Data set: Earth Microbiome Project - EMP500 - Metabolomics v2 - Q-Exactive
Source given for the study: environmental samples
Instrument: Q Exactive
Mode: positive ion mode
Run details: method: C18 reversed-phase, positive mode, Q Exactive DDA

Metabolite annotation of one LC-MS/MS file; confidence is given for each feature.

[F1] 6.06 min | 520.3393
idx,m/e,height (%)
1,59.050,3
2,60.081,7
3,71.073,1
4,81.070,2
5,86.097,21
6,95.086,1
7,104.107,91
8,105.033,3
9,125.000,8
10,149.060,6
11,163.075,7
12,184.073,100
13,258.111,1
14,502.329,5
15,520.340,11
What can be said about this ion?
lysophosphatidylcholine; LPC 18:2; C26H50NO7P; [M+H]+.
Peak formulas, by exact mass: m/z 520.340 C26H51NO7P+ (precursor); m/z 502.329 C26H49NO6P+ (loss of H2O); m/z 184.073 C5H15NO4P+; m/z 163.075 C10H11O2+; m/z 149.060 C9H9O2+; m/z 125.000 C2H6O4P+; m/z 104.107 C5H14NO+; m/z 86.097 C5H12N+; m/z 60.081 C3H10N+

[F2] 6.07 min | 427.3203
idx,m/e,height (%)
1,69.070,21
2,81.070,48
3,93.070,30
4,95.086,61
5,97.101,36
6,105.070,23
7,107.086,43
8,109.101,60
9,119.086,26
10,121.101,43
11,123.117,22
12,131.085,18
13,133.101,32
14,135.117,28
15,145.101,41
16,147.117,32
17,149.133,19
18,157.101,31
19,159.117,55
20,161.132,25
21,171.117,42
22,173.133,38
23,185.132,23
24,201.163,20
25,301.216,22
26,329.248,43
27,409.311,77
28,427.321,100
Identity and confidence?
Precursor ion composition C28H43O3+; no structure assigned.
Peak formulas, by exact mass: m/z 427.321 C28H43O3+ (precursor); m/z 409.311 C28H41O2+ (loss of H2O); m/z 329.248 C22H33O2+ (loss of C6H10O); m/z 301.216 C20H29O2+; m/z 201.163 C15H21+; m/z 185.132 C14H17+; m/z 173.133 C13H17+; m/z 171.117 C13H15+; m/z 161.132 C12H17+; m/z 159.117 C12H15+; m/z 157.101 C12H13+; m/z 149.133 C11H17+; m/z 147.117 C11H15+; m/z 145.101 C11H13+; m/z 135.117 C10H15+; m/z 131.085 C10H11+; m/z 123.117 C9H15+; m/z 119.086 C9H11+; m/z 109.101 C8H13+; m/z 107.086 C8H11+; m/z 105.070 C8H9+; m/z 97.101 C7H13+; m/z 95.086 C7H11+; m/z 93.070 C7H9+; m/z 81.070 C6H9+; m/z 69.070 C5H9+

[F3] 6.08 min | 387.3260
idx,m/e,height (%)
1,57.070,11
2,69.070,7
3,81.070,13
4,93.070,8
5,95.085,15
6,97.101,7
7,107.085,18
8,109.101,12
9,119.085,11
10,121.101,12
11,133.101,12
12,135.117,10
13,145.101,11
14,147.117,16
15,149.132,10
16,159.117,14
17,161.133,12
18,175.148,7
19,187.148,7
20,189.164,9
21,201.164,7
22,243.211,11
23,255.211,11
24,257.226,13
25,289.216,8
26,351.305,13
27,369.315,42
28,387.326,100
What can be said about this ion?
Composition C26H43O2+; not identified further. Likely class: Steroids and steroid derivatives. Confidence 0.99.
Peak formulas, by exact mass: m/z 387.326 C26H43O2+ (precursor); m/z 369.315 C26H41O+ (loss of H2O); m/z 351.305 C26H39+ (loss of 2 H2O); m/z 289.216 C19H29O2+ (loss of C7H14); m/z 257.226 C19H29+; m/z 255.211 C19H27+; m/z 243.211 C18H27+; m/z 201.164 C15H21+; m/z 189.164 C14H21+; m/z 187.148 C14H19+; m/z 175.148 C13H19+; m/z 161.133 C12H17+; m/z 159.117 C12H15+; m/z 149.132 C11H17+; m/z 147.117 C11H15+; m/z 145.101 C11H13+; m/z 135.117 C10H15+; m/z 119.085 C9H11+; m/z 109.101 C8H13+; m/z 107.085 C8H11+; m/z 97.101 C7H13+; m/z 95.085 C7H11+; m/z 93.070 C7H9+; m/z 81.070 C6H9+; m/z 69.070 C5H9+; m/z 57.070 C4H9+

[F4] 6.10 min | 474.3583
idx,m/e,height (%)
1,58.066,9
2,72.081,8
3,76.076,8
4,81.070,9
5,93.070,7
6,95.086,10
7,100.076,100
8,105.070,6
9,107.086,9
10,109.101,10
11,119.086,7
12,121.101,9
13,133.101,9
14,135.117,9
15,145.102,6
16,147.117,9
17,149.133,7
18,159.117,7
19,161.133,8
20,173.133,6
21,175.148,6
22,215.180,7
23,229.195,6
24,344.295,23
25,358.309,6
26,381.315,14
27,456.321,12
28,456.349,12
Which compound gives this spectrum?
Composition C29H48NO4+; not identified further. Likely class: Steroids and steroid derivatives. Confidence 0.97.
Peak formulas, by exact mass: m/z 381.315 C27H41O+ (loss of C2H7NO3); m/z 358.309 C24H40NO+; m/z 344.295 C23H38NO+; m/z 229.195 C17H25+; m/z 215.180 C16H23+; m/z 175.148 C13H19+; m/z 173.133 C13H17+; m/z 161.133 C12H17+; m/z 159.117 C12H15+; m/z 149.133 C11H17+; m/z 147.117 C11H15+; m/z 145.102 C11H13+; m/z 135.117 C10H15+; m/z 119.086 C9H11+; m/z 109.101 C8H13+; m/z 107.086 C8H11+; m/z 105.070 C8H9+; m/z 100.076 C5H10NO+; m/z 95.086 C7H11+; m/z 93.070 C7H9+; m/z 81.070 C6H9+; m/z 76.076 C3H10NO+; m/z 72.081 C4H10N+; m/z 58.066 C3H8N+

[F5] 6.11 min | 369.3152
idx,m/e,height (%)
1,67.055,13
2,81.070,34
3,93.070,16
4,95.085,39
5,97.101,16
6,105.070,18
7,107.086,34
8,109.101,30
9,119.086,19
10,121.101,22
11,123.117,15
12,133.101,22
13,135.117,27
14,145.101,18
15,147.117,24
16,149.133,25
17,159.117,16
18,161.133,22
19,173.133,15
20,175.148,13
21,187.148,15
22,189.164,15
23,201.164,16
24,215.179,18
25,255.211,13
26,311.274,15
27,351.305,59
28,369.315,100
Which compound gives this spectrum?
Composition C26H41O+; not identified further. Likely class: Steroids and steroid derivatives. Confidence 1.00.
Peak formulas, by exact mass: m/z 369.315 C26H41O+ (precursor); m/z 351.305 C26H39+ (loss of H2O); m/z 311.274 C23H35+ (loss of C3H6O); m/z 255.211 C19H27+; m/z 215.179 C16H23+; m/z 201.164 C15H21+; m/z 189.164 C14H21+; m/z 187.148 C14H19+; m/z 175.148 C13H19+; m/z 173.133 C13H17+; m/z 161.133 C12H17+; m/z 159.117 C12H15+; m/z 149.133 C11H17+; m/z 147.117 C11H15+; m/z 145.101 C11H13+; m/z 135.117 C10H15+; m/z 123.117 C9H15+; m/z 119.086 C9H11+; m/z 109.101 C8H13+; m/z 107.086 C8H11+; m/z 105.070 C8H9+; m/z 97.101 C7H13+; m/z 95.085 C7H11+; m/z 93.070 C7H9+; m/z 81.070 C6H9+; m/z 67.055 C5H7+

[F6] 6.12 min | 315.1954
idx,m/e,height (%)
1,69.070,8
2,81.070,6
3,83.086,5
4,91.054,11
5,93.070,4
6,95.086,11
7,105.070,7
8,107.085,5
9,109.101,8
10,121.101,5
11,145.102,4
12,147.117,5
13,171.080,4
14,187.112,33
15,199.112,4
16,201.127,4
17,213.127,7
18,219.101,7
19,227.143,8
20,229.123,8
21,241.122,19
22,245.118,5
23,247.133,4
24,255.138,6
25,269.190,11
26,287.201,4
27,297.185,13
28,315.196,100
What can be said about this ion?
Composition C20H27O3+; not identified further. Confidence 1.00.
Peak formulas, by exact mass: m/z 315.196 C20H27O3+ (precursor); m/z 297.185 C20H25O2+ (loss of H2O); m/z 287.201 C19H27O2+ (loss of CO); m/z 269.190 C19H25O+ (loss of CH2O2); m/z 255.138 C17H19O2+ (loss of C3H8O); m/z 247.133 C15H19O3+ (loss of C5H8); m/z 245.118 C15H17O3+ (loss of C5H10); m/z 241.122 C16H17O2+ (loss of C4H10O); m/z 229.123 C15H17O2+ (loss of C5H10O); m/z 227.143 C16H19O+ (loss of C4H8O2); m/z 219.101 C13H15O3+ (loss of C7H12); m/z 213.127 C15H17O+; m/z 201.127 C14H17O+; m/z 199.112 C14H15O+; m/z 187.112 C13H15O+; m/z 171.080 C12H11O+; m/z 147.117 C11H15+; m/z 145.102 C11H13+; m/z 109.101 C8H13+; m/z 107.085 C8H11+; m/z 105.070 C8H9+; m/z 95.086 C7H11+; m/z 93.070 C7H9+; m/z 91.054 C7H7+; m/z 83.086 C6H11+; m/z 81.070 C6H9+; m/z 69.070 C5H9+

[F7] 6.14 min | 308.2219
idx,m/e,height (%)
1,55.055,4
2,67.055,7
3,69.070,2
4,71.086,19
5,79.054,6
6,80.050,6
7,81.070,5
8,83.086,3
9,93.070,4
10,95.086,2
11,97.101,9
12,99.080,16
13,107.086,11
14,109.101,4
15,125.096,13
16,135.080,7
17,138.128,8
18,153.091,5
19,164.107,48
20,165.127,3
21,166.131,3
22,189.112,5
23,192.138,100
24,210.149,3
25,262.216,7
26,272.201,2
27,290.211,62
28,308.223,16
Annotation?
Ion C18H30NO3+, likely [M+H]+ of C18H29NO3; structure open. Confidence 0.93.
Peak formulas, by exact mass: m/z 308.223 C18H30NO3+ (precursor); m/z 290.211 C18H28NO2+ (loss of H2O); m/z 262.216 C17H28NO+ (loss of CH2O2); m/z 192.138 C12H18NO+; m/z 164.107 C10H14NO+; m/z 153.091 C9H13O2+; m/z 138.128 C9H16N+; m/z 135.080 C9H11O+; m/z 125.096 C8H13O+; m/z 107.086 C8H11+; m/z 99.080 C6H11O+; m/z 97.101 C7H13+; m/z 81.070 C6H9+; m/z 80.050 C5H6N+; m/z 79.054 C6H7+; m/z 71.086 C5H11+; m/z 67.055 C5H7+; m/z 55.055 C4H7+

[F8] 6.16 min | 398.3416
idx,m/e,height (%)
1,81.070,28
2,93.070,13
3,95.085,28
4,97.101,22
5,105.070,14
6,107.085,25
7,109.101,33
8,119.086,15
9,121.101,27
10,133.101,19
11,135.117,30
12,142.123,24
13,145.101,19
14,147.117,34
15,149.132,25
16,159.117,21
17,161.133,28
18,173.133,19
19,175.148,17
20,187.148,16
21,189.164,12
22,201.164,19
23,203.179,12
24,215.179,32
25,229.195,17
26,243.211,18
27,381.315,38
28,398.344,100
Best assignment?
No annotation.

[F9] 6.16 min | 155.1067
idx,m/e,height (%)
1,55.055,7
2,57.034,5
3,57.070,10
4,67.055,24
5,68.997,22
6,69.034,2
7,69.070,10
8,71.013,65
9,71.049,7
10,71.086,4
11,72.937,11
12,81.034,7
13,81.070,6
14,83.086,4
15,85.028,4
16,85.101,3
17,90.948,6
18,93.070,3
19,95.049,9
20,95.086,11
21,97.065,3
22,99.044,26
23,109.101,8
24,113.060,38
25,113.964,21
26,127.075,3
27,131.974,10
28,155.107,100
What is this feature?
Composition C9H15O2+; not identified further. Confidence 0.99.
Peak formulas, by exact mass: m/z 155.107 C9H15O2+ (precursor); m/z 127.075 C7H11O2+ (loss of C2H4); m/z 113.060 C6H9O2+ (loss of C3H6); m/z 109.101 C8H13+ (loss of CH2O2); m/z 99.044 C5H7O2+ (loss of C4H8); m/z 97.065 C6H9O+ (loss of C3H6O); m/z 95.086 C7H11+ (loss of C2H4O2); m/z 95.049 C6H7O+ (loss of C3H8O); m/z 93.070 C7H9+ (loss of C2H6O2); m/z 85.101 C6H13+ (loss of C3H2O2); m/z 85.028 C4H5O2+ (loss of C5H10); m/z 83.086 C6H11+ (loss of C3H4O2); m/z 81.070 C6H9+ (loss of C3H6O2); m/z 81.034 C5H5O+ (loss of C4H10O); m/z 71.086 C5H11+ (loss of C4H4O2); m/z 71.049 C4H7O+ (loss of C5H8O); m/z 71.013 C3H3O2+ (loss of C6H12); m/z 69.070 C5H9+ (loss of C4H6O2); m/z 68.997 C3HO2+ (loss of C6H14); m/z 67.055 C5H7+ (loss of C4H8O2); m/z 57.070 C4H9+ (loss of C5H6O2); m/z 57.034 C3H5O+ (loss of C6H10O); m/z 55.055 C4H7+

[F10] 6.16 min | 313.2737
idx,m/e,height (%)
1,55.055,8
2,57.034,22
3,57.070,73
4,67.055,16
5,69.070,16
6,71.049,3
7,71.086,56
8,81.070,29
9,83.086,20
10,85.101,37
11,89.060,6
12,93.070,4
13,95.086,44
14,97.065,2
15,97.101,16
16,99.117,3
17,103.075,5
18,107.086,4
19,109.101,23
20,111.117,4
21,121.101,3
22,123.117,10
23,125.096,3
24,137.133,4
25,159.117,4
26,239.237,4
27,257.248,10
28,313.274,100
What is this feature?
Composition C19H37O3+; not identified further. Likely class: Glycerolipids. Confidence 1.00.
Peak formulas, by exact mass: m/z 313.274 C19H37O3+ (precursor); m/z 257.248 C16H33O2+ (loss of C3H4O); m/z 239.237 C16H31O+ (loss of C3H6O2); m/z 159.117 C12H15+; m/z 137.133 C10H17+; m/z 123.117 C9H15+; m/z 111.117 C8H15+; m/z 109.101 C8H13+; m/z 107.086 C8H11+; m/z 103.075 C5H11O2+; m/z 97.101 C7H13+; m/z 95.086 C7H11+; m/z 93.070 C7H9+; m/z 85.101 C6H13+; m/z 83.086 C6H11+; m/z 81.070 C6H9+; m/z 71.086 C5H11+; m/z 71.049 C4H7O+; m/z 69.070 C5H9+; m/z 67.055 C5H7+; m/z 57.070 C4H9+; m/z 57.034 C3H5O+; m/z 55.055 C4H7+

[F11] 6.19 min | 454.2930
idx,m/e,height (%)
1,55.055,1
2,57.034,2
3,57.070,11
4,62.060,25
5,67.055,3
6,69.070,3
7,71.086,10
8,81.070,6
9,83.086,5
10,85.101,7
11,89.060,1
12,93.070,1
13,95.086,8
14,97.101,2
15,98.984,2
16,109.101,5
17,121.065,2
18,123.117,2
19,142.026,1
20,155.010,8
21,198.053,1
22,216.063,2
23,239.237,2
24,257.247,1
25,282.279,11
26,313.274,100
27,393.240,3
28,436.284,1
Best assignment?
Lipid: LPE 16:0 (C21H44NO7P, [M+H]+).
Peak formulas, by exact mass: m/z 313.274 C19H37O3+; m/z 282.279 C18H36NO+; m/z 155.010 C3H8O5P+; m/z 109.101 C8H13+; m/z 95.086 C7H11+; m/z 85.101 C6H13+; m/z 83.086 C6H11+; m/z 81.070 C6H9+; m/z 71.086 C5H11+; m/z 62.060 C2H8NO+; m/z 57.070 C4H9+

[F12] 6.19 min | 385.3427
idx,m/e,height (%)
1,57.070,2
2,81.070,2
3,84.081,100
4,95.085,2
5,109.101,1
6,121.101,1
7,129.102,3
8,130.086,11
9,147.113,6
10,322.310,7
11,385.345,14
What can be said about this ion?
Ion C22H45N2O3+, likely [M+H]+ of C22H44N2O3; structure open. Likely class: Carboxylic acids and derivatives. Confidence 0.99.
Peak formulas, by exact mass: m/z 385.345 C22H45N2O3+ (precursor); m/z 322.310 C21H40NO+ (loss of CH5NO2); m/z 147.113 C6H15N2O2+; m/z 130.086 C6H12NO2+; m/z 84.081 C5H10N+
Candidates for C22H44N2O3 [M+H]+, with the chance of each: 18% 2-amino-6-(hexadecanoylamino)hexanoic acid, CCCCCCCCCCCCCCCC(=O)NCCCCC(N)C(=O)O; 12% Lys-C16:0, CCCCCCCCCCCCCCCC(=O)NC(CCCCN)C(=O)O; 70% other

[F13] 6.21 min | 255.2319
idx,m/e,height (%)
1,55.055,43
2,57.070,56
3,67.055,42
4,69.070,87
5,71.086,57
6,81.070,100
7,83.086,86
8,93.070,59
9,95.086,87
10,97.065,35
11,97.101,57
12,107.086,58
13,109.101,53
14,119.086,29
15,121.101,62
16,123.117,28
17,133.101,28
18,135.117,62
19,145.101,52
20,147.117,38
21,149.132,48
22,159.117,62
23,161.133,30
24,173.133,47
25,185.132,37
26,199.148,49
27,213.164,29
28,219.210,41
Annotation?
Composition C16H31O2+; not identified further. Likely class: Fatty Acyls. Confidence 1.00.
Peak formulas, by exact mass: m/z 219.210 C16H27+ (loss of 2 H2O); m/z 135.117 C10H15+; m/z 123.117 C9H15+; m/z 119.086 C9H11+; m/z 109.101 C8H13+; m/z 107.086 C8H11+; m/z 97.101 C7H13+; m/z 97.065 C6H9O+; m/z 95.086 C7H11+; m/z 93.070 C7H9+; m/z 83.086 C6H11+; m/z 81.070 C6H9+; m/z 71.086 C5H11+; m/z 69.070 C5H9+; m/z 67.055 C5H7+; m/z 57.070 C4H9+; m/z 55.055 C4H7+

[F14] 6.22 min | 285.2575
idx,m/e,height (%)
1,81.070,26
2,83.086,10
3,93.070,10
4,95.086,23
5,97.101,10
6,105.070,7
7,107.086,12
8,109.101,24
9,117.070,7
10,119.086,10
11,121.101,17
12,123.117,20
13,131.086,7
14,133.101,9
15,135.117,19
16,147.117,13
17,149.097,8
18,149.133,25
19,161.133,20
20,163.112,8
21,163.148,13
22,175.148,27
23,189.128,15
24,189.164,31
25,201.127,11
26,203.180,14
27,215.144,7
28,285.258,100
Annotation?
Composition C21H33+; not identified further. Another ion of the same compound would help confirm this. Confidence 0.92.
Peak formulas, by exact mass: m/z 285.258 C21H33+ (precursor); m/z 203.180 C15H23+ (loss of C6H10); m/z 189.164 C14H21+ (loss of C7H12); m/z 175.148 C13H19+; m/z 163.148 C12H19+; m/z 161.133 C12H17+; m/z 149.133 C11H17+; m/z 147.117 C11H15+; m/z 135.117 C10H15+; m/z 131.086 C10H11+; m/z 123.117 C9H15+; m/z 119.086 C9H11+; m/z 117.070 C9H9+; m/z 109.101 C8H13+; m/z 107.086 C8H11+; m/z 105.070 C8H9+; m/z 97.101 C7H13+; m/z 95.086 C7H11+; m/z 93.070 C7H9+; m/z 83.086 C6H11+; m/z 81.070 C6H9+

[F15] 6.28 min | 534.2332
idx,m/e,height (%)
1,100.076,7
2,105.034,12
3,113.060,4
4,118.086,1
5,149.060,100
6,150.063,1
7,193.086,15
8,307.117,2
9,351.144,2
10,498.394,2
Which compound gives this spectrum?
Composition C27H36NO10+; not identified further. Likely class: Benzene and substituted derivatives. Confidence 0.98.
Peak formulas, by exact mass: m/z 193.086 C11H13O3+; m/z 149.060 C9H9O2+; m/z 105.034 C7H5O+

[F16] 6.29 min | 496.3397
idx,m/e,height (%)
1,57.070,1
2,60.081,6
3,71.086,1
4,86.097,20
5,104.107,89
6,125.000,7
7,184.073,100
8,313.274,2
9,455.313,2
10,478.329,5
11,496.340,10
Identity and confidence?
[M+H]+ of LPC 16:0, C24H50NO7P (rule-based lipid annotation).
Peak formulas, by exact mass: m/z 496.340 C24H51NO7P+ (precursor); m/z 478.329 C24H49NO6P+ (loss of H2O); m/z 184.073 C5H15NO4P+; m/z 125.000 C2H6O4P+; m/z 104.107 C5H14NO+; m/z 86.097 C5H12N+; m/z 60.081 C3H10N+

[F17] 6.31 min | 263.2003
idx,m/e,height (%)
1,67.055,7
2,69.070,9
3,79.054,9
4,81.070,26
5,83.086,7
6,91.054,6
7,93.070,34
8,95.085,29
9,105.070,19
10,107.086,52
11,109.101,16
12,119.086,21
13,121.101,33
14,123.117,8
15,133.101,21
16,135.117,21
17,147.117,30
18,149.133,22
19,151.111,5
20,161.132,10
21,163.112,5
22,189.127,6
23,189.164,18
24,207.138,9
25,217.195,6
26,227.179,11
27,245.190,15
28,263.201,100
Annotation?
Composition C17H27O2+; not identified further. Confidence 1.00.
Peak formulas, by exact mass: m/z 263.201 C17H27O2+ (precursor); m/z 245.190 C17H25O+ (loss of H2O); m/z 227.179 C17H23+ (loss of 2 H2O); m/z 217.195 C16H25+ (loss of CH2O2); m/z 207.138 C13H19O2+ (loss of C4H8); m/z 189.164 C14H21+ (loss of C3H6O2); m/z 189.127 C13H17O+ (loss of C4H10O); m/z 163.112 C11H15O+; m/z 161.132 C12H17+; m/z 151.111 C10H15O+; m/z 149.133 C11H17+; m/z 147.117 C11H15+; m/z 135.117 C10H15+; m/z 123.117 C9H15+; m/z 119.086 C9H11+; m/z 109.101 C8H13+; m/z 107.086 C8H11+; m/z 105.070 C8H9+; m/z 95.085 C7H11+; m/z 93.070 C7H9+; m/z 91.054 C7H7+; m/z 83.086 C6H11+; m/z 81.070 C6H9+; m/z 79.054 C6H7+; m/z 69.070 C5H9+; m/z 67.055 C5H7+

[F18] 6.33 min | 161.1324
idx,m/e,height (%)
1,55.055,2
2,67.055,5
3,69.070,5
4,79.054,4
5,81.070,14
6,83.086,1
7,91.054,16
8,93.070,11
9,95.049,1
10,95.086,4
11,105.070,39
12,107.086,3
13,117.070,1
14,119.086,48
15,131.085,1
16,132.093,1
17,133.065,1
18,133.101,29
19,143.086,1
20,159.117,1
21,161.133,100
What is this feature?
Composition C12H17+; not identified further. Confidence 0.99.
Peak formulas, by exact mass: m/z 161.133 C12H17+ (precursor); m/z 119.086 C9H11+ (loss of C3H6); m/z 107.086 C8H11+ (loss of C4H6); m/z 105.070 C8H9+ (loss of C4H8); m/z 95.086 C7H11+ (loss of C5H6); m/z 93.070 C7H9+ (loss of C5H8); m/z 91.054 C7H7+ (loss of C5H10); m/z 81.070 C6H9+ (loss of C6H8); m/z 79.054 C6H7+ (loss of C6H10); m/z 69.070 C5H9+ (loss of C7H8); m/z 67.055 C5H7+ (loss of C7H10)

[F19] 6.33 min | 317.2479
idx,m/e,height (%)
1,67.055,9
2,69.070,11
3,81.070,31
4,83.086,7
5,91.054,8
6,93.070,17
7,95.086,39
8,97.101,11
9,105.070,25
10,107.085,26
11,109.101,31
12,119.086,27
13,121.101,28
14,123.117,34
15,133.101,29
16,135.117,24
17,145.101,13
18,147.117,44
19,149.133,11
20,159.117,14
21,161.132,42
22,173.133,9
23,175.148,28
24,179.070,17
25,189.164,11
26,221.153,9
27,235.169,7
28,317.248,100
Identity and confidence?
Composition C21H33O2+; not identified further. Confidence 1.00.
Peak formulas, by exact mass: m/z 317.248 C21H33O2+ (precursor); m/z 235.169 C15H23O2+ (loss of C6H10); m/z 221.153 C14H21O2+ (loss of C7H12); m/z 189.164 C14H21+; m/z 175.148 C13H19+; m/z 173.133 C13H17+; m/z 161.132 C12H17+; m/z 159.117 C12H15+; m/z 149.133 C11H17+; m/z 147.117 C11H15+; m/z 145.101 C11H13+; m/z 135.117 C10H15+; m/z 123.117 C9H15+; m/z 119.086 C9H11+; m/z 109.101 C8H13+; m/z 107.085 C8H11+; m/z 105.070 C8H9+; m/z 97.101 C7H13+; m/z 95.086 C7H11+; m/z 93.070 C7H9+; m/z 91.054 C7H7+; m/z 83.086 C6H11+; m/z 81.070 C6H9+; m/z 69.070 C5H9+; m/z 67.055 C5H7+

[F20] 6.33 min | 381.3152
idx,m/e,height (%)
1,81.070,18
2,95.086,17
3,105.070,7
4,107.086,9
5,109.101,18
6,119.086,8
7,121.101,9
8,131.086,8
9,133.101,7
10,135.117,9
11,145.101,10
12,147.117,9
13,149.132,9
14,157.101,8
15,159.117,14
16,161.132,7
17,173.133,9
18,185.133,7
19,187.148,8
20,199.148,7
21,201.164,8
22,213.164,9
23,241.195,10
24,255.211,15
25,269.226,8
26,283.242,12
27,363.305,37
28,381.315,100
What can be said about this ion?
Composition C27H41O+; not identified further. Likely class: Steroids and steroid derivatives. Confidence 0.99.
Peak formulas, by exact mass: m/z 381.315 C27H41O+ (precursor); m/z 363.305 C27H39+ (loss of H2O); m/z 283.242 C21H31+ (loss of C6H10O); m/z 269.226 C20H29+; m/z 255.211 C19H27+; m/z 241.195 C18H25+; m/z 213.164 C16H21+; m/z 201.164 C15H21+; m/z 199.148 C15H19+; m/z 187.148 C14H19+; m/z 185.133 C14H17+; m/z 173.133 C13H17+; m/z 161.132 C12H17+; m/z 159.117 C12H15+; m/z 157.101 C12H13+; m/z 149.132 C11H17+; m/z 147.117 C11H15+; m/z 145.101 C11H13+; m/z 135.117 C10H15+; m/z 131.086 C10H11+; m/z 119.086 C9H11+; m/z 109.101 C8H13+; m/z 107.086 C8H11+; m/z 105.070 C8H9+; m/z 95.086 C7H11+; m/z 81.070 C6H9+

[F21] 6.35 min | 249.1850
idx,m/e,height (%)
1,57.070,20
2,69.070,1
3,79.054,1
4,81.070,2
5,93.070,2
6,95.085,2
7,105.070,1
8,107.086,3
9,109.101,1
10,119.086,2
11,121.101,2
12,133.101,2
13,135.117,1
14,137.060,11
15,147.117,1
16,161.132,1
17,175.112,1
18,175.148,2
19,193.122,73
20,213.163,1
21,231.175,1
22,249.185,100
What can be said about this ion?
Composition C16H25O2+; not identified further. Confidence 1.00.
Peak formulas, by exact mass: m/z 249.185 C16H25O2+ (precursor); m/z 193.122 C12H17O2+ (loss of C4H8); m/z 137.060 C8H9O2+; m/z 107.086 C8H11+; m/z 57.070 C4H9+

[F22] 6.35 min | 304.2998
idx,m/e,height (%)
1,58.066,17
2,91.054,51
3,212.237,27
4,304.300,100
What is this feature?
[M]+ of C21H38N: Benzododecinium, CCCCCCCCCCCC[N+](C)(C)Cc1ccccc1, or an isomer much like it. Likely class: Benzene and substituted derivatives. Confidence 0.97.
Peak formulas, by exact mass: m/z 304.300 C21H38N+ (precursor); m/z 212.237 C14H30N+ (loss of C7H8); m/z 91.054 C7H7+; m/z 58.066 C3H8N+
Candidates for C21H38N [M]+, with the chance of each: 97% Benzododecinium, CCCCCCCCCCCC[N+](C)(C)Cc1ccccc1; 3% other
